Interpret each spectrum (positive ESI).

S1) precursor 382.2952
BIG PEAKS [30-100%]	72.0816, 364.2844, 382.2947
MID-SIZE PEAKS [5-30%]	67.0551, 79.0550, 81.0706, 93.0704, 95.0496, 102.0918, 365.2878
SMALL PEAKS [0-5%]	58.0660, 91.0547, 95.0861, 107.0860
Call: Ion formula C22H40NO4+; adduct and structure open. Confidence 0.99. Collision energy 27.5.
Peaks:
- 382.2947 = precursor
- 364.2844 = C22H38NO3+ loss of H2O
- 102.0918 = C5H12NO+
- 95.0861 = C7H11+
- 95.0496 = C6H7O+
- 93.0704 = C7H9+
- 91.0547 = C7H7+
- 81.0706 = C6H9+
- 79.0550 = C6H7+
- 72.0816 = C4H10N+
- 67.0551 = C5H7+

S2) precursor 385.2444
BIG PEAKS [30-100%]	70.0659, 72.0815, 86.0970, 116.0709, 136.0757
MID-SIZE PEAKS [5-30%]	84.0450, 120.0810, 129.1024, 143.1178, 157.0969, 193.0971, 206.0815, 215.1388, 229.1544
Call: Likely formula C18H32N4O5 ([M+H]+, ion C18H33N4O5+). Confidence 0.96. Collision energy 27.5.
Peaks:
- 229.1544 = C11H21N2O3+
- 215.1388 = C10H19N2O3+
- 206.0815 = C11H12NO3+
- 193.0971 = C10H13N2O2+
- 157.0969 = C7H13N2O2+
- 143.1178 = C7H15N2O+
- 136.0757 = C8H10NO+
- 129.1024 = C6H13N2O+
- 120.0810 = C8H10N+
- 116.0709 = C5H10NO2+
- 86.0970 = C5H12N+
- 84.0450 = C4H6NO+
- 72.0815 = C4H10N+
- 70.0659 = C4H8N+

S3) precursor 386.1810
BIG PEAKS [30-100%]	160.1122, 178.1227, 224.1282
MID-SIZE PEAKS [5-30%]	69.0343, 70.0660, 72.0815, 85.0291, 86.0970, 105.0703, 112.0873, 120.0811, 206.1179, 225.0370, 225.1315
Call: Likely formula C18H27NO8 ([M+H]+, ion C18H28NO8+). Class: Carboxylic acids and derivatives. Confidence 0.98. Collision energy 27.5.
Structure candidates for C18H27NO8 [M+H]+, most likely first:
- 0.21 CC(CNC(Cc1ccccc1)C(=O)O)OC1OC(CO)C(O)C(O)C1O (in silico)
- 0.79 none of these
Peaks:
- 224.1282 = C12H18NO3+
- 206.1179 = C12H16NO2+
- 178.1227 = C11H16NO+
- 160.1122 = C11H14N+
- 120.0811 = C8H10N+
- 105.0703 = C8H9+
- 86.0970 = C5H12N+
- 85.0291 = C4H5O2+
- 72.0815 = C4H10N+
- 70.0660 = C4H8N+
- 69.0343 = C4H5O+

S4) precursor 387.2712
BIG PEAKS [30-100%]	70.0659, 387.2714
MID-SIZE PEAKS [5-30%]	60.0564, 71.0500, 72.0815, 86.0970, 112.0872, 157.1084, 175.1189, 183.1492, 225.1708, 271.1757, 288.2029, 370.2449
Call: Likely formula C17H34N6O4 ([M+H]+, ion C17H35N6O4+). Confidence 0.98. Collision energy 27.5.
Peaks:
- 387.2714 = precursor
- 370.2449 = C17H32N5O4+ loss of NH3
- 288.2029 = C12H26N5O3+ loss of C5H9NO
- 225.1708 = C11H21N4O+
- 183.1492 = C10H19N2O+
- 175.1189 = C6H15N4O2+
- 157.1084 = C6H13N4O+
- 112.0872 = C5H10N3+
- 86.0970 = C5H12N+
- 72.0815 = C4H10N+
- 71.0500 = C4H7O+
- 70.0659 = C4H8N+

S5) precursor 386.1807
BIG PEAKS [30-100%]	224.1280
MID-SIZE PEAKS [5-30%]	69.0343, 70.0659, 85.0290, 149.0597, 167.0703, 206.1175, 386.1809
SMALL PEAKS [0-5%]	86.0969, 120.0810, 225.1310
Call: Likely formula C18H27NO8 ([M+H]+, ion C18H28NO8+). Confidence 0.91. Collision energy 27.5.
Peaks:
- 386.1809 = precursor
- 224.1280 = C12H18NO3+
- 206.1175 = C12H16NO2+
- 167.0703 = C9H11O3+
- 149.0597 = C9H9O2+
- 85.0290 = C4H5O2+
- 70.0659 = C4H8N+
- 69.0343 = C4H5O+

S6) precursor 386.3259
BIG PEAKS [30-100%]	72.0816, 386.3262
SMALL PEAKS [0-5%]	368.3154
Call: Ion formula C22H44NO4+; adduct and structure open. Confidence 0.99. Collision energy 27.5.
Peaks:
- 386.3262 = precursor
- 72.0816 = C4H10N+

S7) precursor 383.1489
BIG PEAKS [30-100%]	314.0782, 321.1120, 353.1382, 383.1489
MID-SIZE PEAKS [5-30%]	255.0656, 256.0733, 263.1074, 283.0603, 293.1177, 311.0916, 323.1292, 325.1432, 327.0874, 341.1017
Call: Ion formula C22H23O6+; adduct and structure open. Class: Tannins. Confidence 1.00. Collision energy 27.5.
Peaks:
- 383.1489 = precursor
- 353.1382 = C21H21O5+ loss of CH2O
- 341.1017 = C19H17O6+ loss of C3H6
- 327.0874 = C18H15O6+ loss of C4H8
- 325.1432 = C20H21O4+ loss of C2H2O2
- 323.1292 = C20H19O4+ loss of C2H4O2
- 321.1120 = C20H17O4+ loss of C2H6O2
- 314.0782 = C17H14O6+•
- 311.0916 = C18H15O5+ loss of C4H8O
- 293.1177 = C19H17O3+ loss of C3H6O3
- 283.0603 = C16H11O5+
- 263.1074 = C18H15O2+
- 256.0733 = C15H12O4+•
- 255.0656 = C15H11O4+

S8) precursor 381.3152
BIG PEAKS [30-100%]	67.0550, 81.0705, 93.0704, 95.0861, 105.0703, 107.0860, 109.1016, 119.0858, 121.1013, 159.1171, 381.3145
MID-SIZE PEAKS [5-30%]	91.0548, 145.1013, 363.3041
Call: Ion formula probably C27H41O+. Confidence 0.76. Collision energy 27.5.
Peaks:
- 381.3145 = precursor
- 159.1171 = C12H15+
- 145.1013 = C11H13+
- 121.1013 = C9H13+
- 119.0858 = C9H11+
- 109.1016 = C8H13+
- 107.0860 = C8H11+
- 105.0703 = C8H9+
- 95.0861 = C7H11+
- 93.0704 = C7H9+
- 91.0548 = C7H7+
- 81.0705 = C6H9+
- 67.0550 = C5H7+

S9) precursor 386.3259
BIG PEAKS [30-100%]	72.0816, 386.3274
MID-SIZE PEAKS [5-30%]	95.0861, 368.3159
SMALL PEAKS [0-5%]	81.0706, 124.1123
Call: Ion formula C22H44NO4+; adduct and structure open. Confidence 0.99. Collision energy 27.5.
Peaks:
- 386.3274 = precursor
- 368.3159 = C22H42NO3+ loss of H2O
- 95.0861 = C7H11+
- 81.0706 = C6H9+
- 72.0816 = C4H10N+

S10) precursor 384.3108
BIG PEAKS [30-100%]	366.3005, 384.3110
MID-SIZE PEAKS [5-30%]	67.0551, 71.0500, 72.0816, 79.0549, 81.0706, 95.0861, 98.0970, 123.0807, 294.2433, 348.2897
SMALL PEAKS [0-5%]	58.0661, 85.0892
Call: Ion formula C22H42NO4+; adduct and structure open. Confidence 0.95. Collision energy 27.5.
Peaks:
- 384.3110 = precursor
- 366.3005 = C22H40NO3+ loss of H2O
- 348.2897 = C22H38NO2+ loss of 2 H2O
- 294.2433 = C18H32NO2+ loss of C4H10O2
- 123.0807 = C8H11O+
- 98.0970 = C6H12N+
- 95.0861 = C7H11+
- 81.0706 = C6H9+
- 79.0549 = C6H7+
- 72.0816 = C4H10N+
- 71.0500 = C4H7O+
- 67.0551 = C5H7+
- 58.0661 = C3H8N+

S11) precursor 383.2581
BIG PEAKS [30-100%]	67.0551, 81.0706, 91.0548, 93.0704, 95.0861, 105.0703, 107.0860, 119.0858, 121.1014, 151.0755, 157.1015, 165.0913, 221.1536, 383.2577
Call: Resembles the [M+H-H2O]+ spectrum of 5-[2-(furan-3-yl)ethyl]-8-hydroxy-5,6,8a-trimethyl-3,4,4a,6,7,8-hexahydronaphthalene-1-carboxylic acid (CC1CC(O)C2(C)C(C(=O)O)=CCCC2C1(C)CCc1ccoc1, m/z 315.1955); the precursor differs by +C5H8. Ion formula C25H35O3+. Treat the relationship as a lead only. Collision energy 27.5.
Peaks:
- 383.2577 = precursor
- 157.1015 = C12H13+
- 121.1014 = C9H13+
- 119.0858 = C9H11+
- 107.0860 = C8H11+
- 105.0703 = C8H9+
- 95.0861 = C7H11+
- 93.0704 = C7H9+
- 91.0548 = C7H7+
- 81.0706 = C6H9+
- 67.0551 = C5H7+

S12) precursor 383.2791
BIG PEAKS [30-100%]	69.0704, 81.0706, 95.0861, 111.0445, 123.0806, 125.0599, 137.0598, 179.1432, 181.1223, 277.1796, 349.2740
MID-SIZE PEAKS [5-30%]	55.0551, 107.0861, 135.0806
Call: Likely formula C22H38O5 ([M+H]+, ion C22H39O5+). Confidence 0.85. Collision energy 27.5.
Peaks:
- 181.1223 = C11H17O2+
- 179.1432 = C12H19O+
- 137.0598 = C8H9O2+
- 135.0806 = C9H11O+
- 125.0599 = C7H9O2+
- 123.0806 = C8H11O+
- 111.0445 = C6H7O2+
- 107.0861 = C8H11+
- 95.0861 = C7H11+
- 81.0706 = C6H9+
- 69.0704 = C5H9+
- 55.0551 = C4H7+

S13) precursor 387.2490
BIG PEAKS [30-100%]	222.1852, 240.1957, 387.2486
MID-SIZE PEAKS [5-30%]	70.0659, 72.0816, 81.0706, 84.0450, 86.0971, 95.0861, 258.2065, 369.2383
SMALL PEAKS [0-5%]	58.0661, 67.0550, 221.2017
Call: Likely formula C19H34N2O6 ([M+H]+, ion C19H35N2O6+). Class: Carboxylic acids and derivatives. Confidence 0.90. Collision energy 27.5.
Structure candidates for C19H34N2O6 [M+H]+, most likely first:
- 0.15 CC1NC(CCCCCCCC(=O)NC(CCC(=O)O)C(=O)O)CCC1O (in silico)
- 0.85 none of these
Peaks:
- 387.2486 = precursor
- 369.2383 = C19H33N2O5+ loss of H2O
- 258.2065 = C14H28NO3+
- 240.1957 = C14H26NO2+
- 222.1852 = C14H24NO+
- 221.2017 = C14H25N2+
- 95.0861 = C7H11+
- 86.0971 = C5H12N+
- 84.0450 = C4H6NO+
- 81.0706 = C6H9+
- 72.0816 = C4H10N+
- 70.0659 = C4H8N+
- 67.0550 = C5H7+
- 58.0661 = C3H8N+

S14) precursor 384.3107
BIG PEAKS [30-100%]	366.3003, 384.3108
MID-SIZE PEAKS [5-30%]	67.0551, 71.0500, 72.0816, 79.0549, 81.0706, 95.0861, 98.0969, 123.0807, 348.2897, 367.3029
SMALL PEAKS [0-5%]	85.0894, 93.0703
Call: Ion formula C22H42NO4+; adduct and structure open. Confidence 0.95. Collision energy 27.5.
Peaks:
- 384.3108 = precursor
- 366.3003 = C22H40NO3+ loss of H2O
- 348.2897 = C22H38NO2+ loss of 2 H2O
- 123.0807 = C8H11O+
- 98.0969 = C6H12N+
- 95.0861 = C7H11+
- 93.0703 = C7H9+
- 81.0706 = C6H9+
- 79.0549 = C6H7+
- 72.0816 = C4H10N+
- 71.0500 = C4H7O+
- 67.0551 = C5H7+

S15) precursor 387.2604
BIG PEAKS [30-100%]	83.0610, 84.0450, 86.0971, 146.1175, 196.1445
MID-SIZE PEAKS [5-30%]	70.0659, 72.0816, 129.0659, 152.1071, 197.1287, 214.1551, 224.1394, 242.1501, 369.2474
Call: Likely formula C18H34N4O5 ([M+H]+, ion C18H35N4O5+). Confidence 0.99. Collision energy 27.5.
Peaks:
- 242.1501 = C11H20N3O3+
- 224.1394 = C11H18N3O2+
- 214.1551 = C10H20N3O2+
- 197.1287 = C10H17N2O2+
- 196.1445 = C10H18N3O+
- 152.1071 = C9H14NO+
- 146.1175 = C7H16NO2+
- 129.0659 = C5H9N2O2+
- 86.0971 = C5H12N+
- 84.0450 = C4H6NO+
- 83.0610 = C4H7N2+
- 72.0816 = C4H10N+
- 70.0659 = C4H8N+

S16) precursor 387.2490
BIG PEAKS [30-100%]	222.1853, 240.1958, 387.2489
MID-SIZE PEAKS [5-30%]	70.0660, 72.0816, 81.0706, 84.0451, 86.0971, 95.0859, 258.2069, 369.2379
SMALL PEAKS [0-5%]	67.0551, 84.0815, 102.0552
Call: Likely formula C19H34N2O6 ([M+H]+, ion C19H35N2O6+). Class: Carboxylic acids and derivatives. Confidence 0.90. Collision energy 27.5.
Structure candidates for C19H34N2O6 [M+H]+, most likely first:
- 0.15 CC1NC(CCCCCCCC(=O)NC(CCC(=O)O)C(=O)O)CCC1O (in silico)
- 0.85 none of these
Peaks:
- 387.2489 = precursor
- 258.2069 = C14H28NO3+
- 240.1958 = C14H26NO2+
- 222.1853 = C14H24NO+
- 102.0552 = C4H8NO2+
- 95.0859 = C7H11+
- 86.0971 = C5H12N+
- 84.0815 = C5H10N+
- 84.0451 = C4H6NO+
- 81.0706 = C6H9+
- 72.0816 = C4H10N+
- 70.0660 = C4H8N+
- 67.0551 = C5H7+

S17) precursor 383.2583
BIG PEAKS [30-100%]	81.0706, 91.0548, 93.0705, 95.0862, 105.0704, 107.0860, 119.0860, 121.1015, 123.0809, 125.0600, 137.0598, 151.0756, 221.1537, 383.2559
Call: Likely formula C25H34O3 ([M+H]+, ion C25H35O3+). Confidence 0.72. Collision energy 27.5.
Structure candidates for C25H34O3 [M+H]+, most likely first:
- 0.25 5,6-epoxy-3-hydroxy-5,6-dihydro-12'-apo-beta-caroten-12'-al, CC(C=O)=CC=CC=C(C)C=CC=C(C)C=CC12OC1(C)CC(O)CC2(C)C
- 0.04 CC(C=O)=CC=CC=C(C)C=CC=C(C)C=C=C1C(C)(C)CC(O)CC1(C)O
- 0.03 CC(C=CC=C(C)C=CC1=C(C)C(=O)C(O)CC1(C)C)=CC=CC=C(C)CO (in silico)
- 0.68 none of these
Peaks:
- 383.2559 = precursor
- 221.1537 = C14H21O2+
- 151.0756 = C9H11O2+
- 137.0598 = C8H9O2+
- 125.0600 = C7H9O2+
- 123.0809 = C8H11O+
- 121.1015 = C9H13+
- 119.0860 = C9H11+
- 107.0860 = C8H11+
- 105.0704 = C8H9+
- 95.0862 = C7H11+
- 93.0705 = C7H9+
- 91.0548 = C7H7+
- 81.0706 = C6H9+

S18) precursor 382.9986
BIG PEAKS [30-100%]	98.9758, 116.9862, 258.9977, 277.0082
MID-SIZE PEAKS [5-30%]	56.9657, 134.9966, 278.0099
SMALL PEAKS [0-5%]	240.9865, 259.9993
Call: No confident match or formula. Collision energy 27.5.

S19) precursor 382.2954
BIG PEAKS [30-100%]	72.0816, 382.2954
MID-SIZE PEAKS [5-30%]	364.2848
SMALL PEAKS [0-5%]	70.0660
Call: Ion formula C22H40NO4+; adduct and structure open. Confidence 0.99. Collision energy 27.5.
Peaks:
- 382.2954 = precursor
- 364.2848 = C22H38NO3+ loss of H2O
- 72.0816 = C4H10N+

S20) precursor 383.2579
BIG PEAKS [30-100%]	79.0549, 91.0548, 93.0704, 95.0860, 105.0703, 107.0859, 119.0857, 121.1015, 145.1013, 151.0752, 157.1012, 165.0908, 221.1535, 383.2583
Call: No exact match. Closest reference: 5-[2-(furan-3-yl)ethyl]-8-hydroxy-5,6,8a-trimethyl-3,4,4a,6,7,8-hexahydronaphthalene-1-carboxylic acid, CC1CC(O)C2(C)C(C(=O)O)=CCCC2C1(C)CCc1ccoc1 ([M+H-H2O]+ 315.1955), shifted by +68.0626 (+C5H8). That gives C25H35O3+. The scaffold is a hypothesis. Collision energy 27.5.
Peaks:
- 383.2583 = precursor
- 157.1012 = C12H13+
- 145.1013 = C11H13+
- 121.1015 = C9H13+
- 119.0857 = C9H11+
- 107.0859 = C8H11+
- 105.0703 = C8H9+
- 95.0860 = C7H11+
- 93.0704 = C7H9+
- 91.0548 = C7H7+
- 79.0549 = C6H7+
